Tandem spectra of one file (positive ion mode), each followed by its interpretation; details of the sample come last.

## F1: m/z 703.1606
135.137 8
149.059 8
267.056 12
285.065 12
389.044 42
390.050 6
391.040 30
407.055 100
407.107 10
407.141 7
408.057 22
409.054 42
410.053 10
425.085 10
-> The ion is best explained as C28H32FN2O18+. Observed at 386 s.

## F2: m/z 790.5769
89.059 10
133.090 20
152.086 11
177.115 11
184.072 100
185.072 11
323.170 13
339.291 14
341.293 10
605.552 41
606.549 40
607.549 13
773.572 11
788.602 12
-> Peaks explained: 605.552 C39H73O4+, 339.291 C21H39O3+, 184.072 C5H15NO4P+. Level 3: PC O-38:7 | C46H80NO7P | [M+H]+. Observed at 466 s.

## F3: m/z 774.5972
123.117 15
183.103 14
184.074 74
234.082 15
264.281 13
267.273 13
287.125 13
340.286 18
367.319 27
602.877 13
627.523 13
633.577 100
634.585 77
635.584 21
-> Peaks explained: 367.319 C23H43O3+, 184.074 C5H15NO4P+. Composition C43H85NO8P+; not identified further. Class: Glycerophospholipids. Observed at 514 s.

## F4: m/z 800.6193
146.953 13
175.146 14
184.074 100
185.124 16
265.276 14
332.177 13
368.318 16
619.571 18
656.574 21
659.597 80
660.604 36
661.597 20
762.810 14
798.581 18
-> Level 4: C45H87NO8P+. Observed at 552 s.

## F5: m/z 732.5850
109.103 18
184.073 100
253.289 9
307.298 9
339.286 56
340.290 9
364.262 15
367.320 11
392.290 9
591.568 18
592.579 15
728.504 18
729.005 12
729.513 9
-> Level 4: C41H83NO7P+. Observed at 569 s.

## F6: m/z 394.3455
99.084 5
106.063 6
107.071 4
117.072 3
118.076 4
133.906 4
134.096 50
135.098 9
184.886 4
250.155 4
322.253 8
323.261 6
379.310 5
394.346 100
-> Ion C28H44N+, likely [M+H]+ of C28H43N; structure open. Class: Benzene and substituted derivatives. Observed at 638 s.
Chance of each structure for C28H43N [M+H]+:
- 30% DODPA, CC(C)(C)CC(C)(C)c1ccc(Nc2ccc(C(C)(C)CC(C)(C)C)cc2)cc1
- 4% CCC(C)CC(C)(C)c1ccc(Nc2ccc(C(C)(C)CC(C)(C)C)cc2)cc1
- 66% not listed

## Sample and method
Source: Mus musculus
Mass spectrometer: maXis
Run details: method: extraction ethanol-water (9:1); C18 positive ESI; genotype: specific pathogen free; extract: ethanol-water (9:1); health: healthy; sex: female
Data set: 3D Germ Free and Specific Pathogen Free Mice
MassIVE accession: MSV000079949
